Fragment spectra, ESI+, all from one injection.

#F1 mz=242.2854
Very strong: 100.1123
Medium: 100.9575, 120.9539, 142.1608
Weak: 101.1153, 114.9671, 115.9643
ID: Tetrabutylammonium, CCCC[N+](CCCC)(CCCC)CCCC or a close isomer (C16H36N, [M]+). Estimated probability 0.91. RT = 24.2 min.
Chance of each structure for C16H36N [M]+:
Tetrabutylammonium, CCCC[N+](CCCC)(CCCC)CCCC (31%)
not listed (69%)
Assigned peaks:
100.1123: C6H14N+

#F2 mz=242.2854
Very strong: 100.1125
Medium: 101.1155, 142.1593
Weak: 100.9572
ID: Tetrabutylammonium, CCCC[N+](CCCC)(CCCC)CCCC or a close isomer (C16H36N, [M]+). Estimated probability 0.92. RT = 24.4 min.
Chance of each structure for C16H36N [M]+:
Tetrabutylammonium, CCCC[N+](CCCC)(CCCC)CCCC (43%)
not listed (57%)
Assigned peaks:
100.1125: C6H14N+
142.1593: C9H20N+

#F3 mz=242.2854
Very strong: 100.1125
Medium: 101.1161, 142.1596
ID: Tetrabutylammonium, CCCC[N+](CCCC)(CCCC)CCCC or a close isomer (C16H36N, [M]+). Estimated probability 0.92. RT = 24.9 min.
Chance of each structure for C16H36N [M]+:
Tetrabutylammonium, CCCC[N+](CCCC)(CCCC)CCCC (43%)
not listed (57%)
Assigned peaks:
100.1125: C6H14N+
142.1596: C9H20N+

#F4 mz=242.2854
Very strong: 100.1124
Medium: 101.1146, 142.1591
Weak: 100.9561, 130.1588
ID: Tetrabutylammonium, CCCC[N+](CCCC)(CCCC)CCCC or a close isomer (C16H36N, [M]+). Estimated probability 0.92. RT = 24.9 min.
Chance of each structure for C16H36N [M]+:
Tetrabutylammonium, CCCC[N+](CCCC)(CCCC)CCCC (43%)
not listed (57%)
Assigned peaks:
100.1124: C6H14N+
130.1588: C8H20N+
142.1591: C9H20N+

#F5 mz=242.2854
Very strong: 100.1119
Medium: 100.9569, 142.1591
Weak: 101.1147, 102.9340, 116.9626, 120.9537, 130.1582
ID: Tetrabutylammonium, CCCC[N+](CCCC)(CCCC)CCCC or a close isomer (C16H36N, [M]+). Class: Organonitrogen compounds. Estimated probability 0.91. RT = 25.3 min.
Chance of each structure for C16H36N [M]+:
Tetrabutylammonium, CCCC[N+](CCCC)(CCCC)CCCC (43%)
not listed (57%)
Assigned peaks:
100.1119: C6H14N+
142.1591: C9H20N+

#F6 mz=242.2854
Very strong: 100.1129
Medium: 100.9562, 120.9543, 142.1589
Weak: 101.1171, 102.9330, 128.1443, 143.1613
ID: Tetrabutylammonium, CCCC[N+](CCCC)(CCCC)CCCC or a close isomer (C16H36N, [M]+). Estimated probability 0.91. RT = 25.4 min.
Chance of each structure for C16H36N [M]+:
Tetrabutylammonium, CCCC[N+](CCCC)(CCCC)CCCC (43%)
not listed (57%)
Assigned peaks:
100.1129: C6H14N+
128.1443: C8H18N+
142.1589: C9H20N+

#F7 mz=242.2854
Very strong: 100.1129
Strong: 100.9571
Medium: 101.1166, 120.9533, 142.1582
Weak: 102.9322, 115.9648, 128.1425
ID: Tetrabutylammonium, CCCC[N+](CCCC)(CCCC)CCCC or a close isomer (C16H36N, [M]+). Estimated probability 0.90. RT = 25.5 min.
Chance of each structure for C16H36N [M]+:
Tetrabutylammonium, CCCC[N+](CCCC)(CCCC)CCCC (43%)
not listed (57%)
Assigned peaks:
100.1129: C6H14N+

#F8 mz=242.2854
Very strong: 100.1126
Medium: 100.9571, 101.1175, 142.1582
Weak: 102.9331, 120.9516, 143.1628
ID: Tetrabutylammonium, CCCC[N+](CCCC)(CCCC)CCCC or a close isomer (C16H36N, [M]+). Class: Organonitrogen compounds. Estimated probability 0.90. RT = 25.6 min.
Chance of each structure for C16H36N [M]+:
Tetrabutylammonium, CCCC[N+](CCCC)(CCCC)CCCC (43%)
not listed (57%)
Assigned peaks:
100.1126: C6H14N+

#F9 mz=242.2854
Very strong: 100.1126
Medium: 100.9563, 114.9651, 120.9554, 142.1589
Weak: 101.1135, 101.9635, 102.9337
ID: Tetrabutylammonium, CCCC[N+](CCCC)(CCCC)CCCC or a close isomer (C16H36N, [M]+). Estimated probability 0.90. RT = 25.7 min.
Chance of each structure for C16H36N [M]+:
Tetrabutylammonium, CCCC[N+](CCCC)(CCCC)CCCC (43%)
not listed (57%)
Assigned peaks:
100.1126: C6H14N+
142.1589: C9H20N+

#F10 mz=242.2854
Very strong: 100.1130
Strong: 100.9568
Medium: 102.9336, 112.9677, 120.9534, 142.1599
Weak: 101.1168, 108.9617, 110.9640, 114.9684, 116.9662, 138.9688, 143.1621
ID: Tetrabutylammonium, CCCC[N+](CCCC)(CCCC)CCCC or a close isomer (C16H36N, [M]+). Class: Organonitrogen compounds. Estimated probability 0.90. RT = 25.8 min.
Chance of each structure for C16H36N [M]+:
Tetrabutylammonium, CCCC[N+](CCCC)(CCCC)CCCC (43%)
not listed (57%)
Assigned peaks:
100.1130: C6H14N+
142.1599: C9H20N+

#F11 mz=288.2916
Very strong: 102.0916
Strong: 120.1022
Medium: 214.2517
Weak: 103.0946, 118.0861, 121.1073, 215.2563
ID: Ion C17H38NO2+, likely [M]+ of C17H38NO2; structure open. Estimated probability 0.96. RT = 33.7 min.
Chance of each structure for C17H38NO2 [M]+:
dodecyl-bis(2-hydroxyethyl)-methylazanium, CCCCCCCCCCCC[N+](C)(CCO)CCO (24%)
2,3-dihydroxypropyl-dodecyl-dimethylazanium, CCCCCCCCCCCC[N+](C)(C)CC(O)CO (16%)
not listed (60%)
Assigned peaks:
102.0916: C5H12NO+
118.0861: C5H12NO2+
120.1022: C5H14NO2+

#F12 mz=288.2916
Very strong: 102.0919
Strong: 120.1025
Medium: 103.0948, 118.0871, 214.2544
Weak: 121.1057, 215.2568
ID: Ion C17H38NO2+, likely [M]+ of C17H38NO2; structure open. Class: Organonitrogen compounds. Estimated probability 0.96. RT = 33.8 min.
Chance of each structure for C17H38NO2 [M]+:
dodecyl-bis(2-hydroxyethyl)-methylazanium, CCCCCCCCCCCC[N+](C)(CCO)CCO (24%)
2,3-dihydroxypropyl-dodecyl-dimethylazanium, CCCCCCCCCCCC[N+](C)(C)CC(O)CO (16%)
not listed (60%)
Assigned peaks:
102.0919: C5H12NO+
118.0871: C5H12NO2+
120.1025: C5H14NO2+
214.2544: C14H32N+

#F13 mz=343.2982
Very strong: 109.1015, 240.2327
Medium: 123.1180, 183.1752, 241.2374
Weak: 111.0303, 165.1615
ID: The ion is C19H39N2O3+. Estimated probability 1.00. RT = 33.8 min.
Assigned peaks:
109.1015: C8H13+
123.1180: C9H15+
183.1752: C12H23O+
240.2327: C15H30NO+

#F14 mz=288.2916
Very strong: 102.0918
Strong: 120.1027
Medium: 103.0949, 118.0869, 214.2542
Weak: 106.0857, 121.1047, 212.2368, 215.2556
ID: Ion C17H38NO2+, likely [M]+ of C17H38NO2; structure open. Estimated probability 0.95. RT = 33.9 min.
Chance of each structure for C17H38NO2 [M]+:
dodecyl-bis(2-hydroxyethyl)-methylazanium, CCCCCCCCCCCC[N+](C)(CCO)CCO (24%)
2,3-dihydroxypropyl-dodecyl-dimethylazanium, CCCCCCCCCCCC[N+](C)(C)CC(O)CO (16%)
not listed (60%)
Assigned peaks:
102.0918: C5H12NO+
106.0857: C4H12NO2+
118.0869: C5H12NO2+
120.1027: C5H14NO2+
214.2542: C14H32N+

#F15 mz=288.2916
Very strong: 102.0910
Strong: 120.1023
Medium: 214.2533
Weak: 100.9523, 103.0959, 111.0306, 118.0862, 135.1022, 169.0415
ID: Ion C17H38NO2+, likely [M]+ of C17H38NO2; structure open. Class: Organonitrogen compounds. Estimated probability 0.92. RT = 34.0 min.
Chance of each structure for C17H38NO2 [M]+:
dodecyl-bis(2-hydroxyethyl)-methylazanium, CCCCCCCCCCCC[N+](C)(CCO)CCO (24%)
2,3-dihydroxypropyl-dodecyl-dimethylazanium, CCCCCCCCCCCC[N+](C)(C)CC(O)CO (16%)
not listed (60%)
Assigned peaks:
102.0910: C5H12NO+
118.0862: C5H12NO2+
120.1023: C5H14NO2+
214.2533: C14H32N+

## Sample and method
Mass spectrometer: 6530 QTOF/MS
Run type: blank
Title: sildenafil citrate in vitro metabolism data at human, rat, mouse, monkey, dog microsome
Tags: sildenafil, liver microsome, metabolite, metabolism
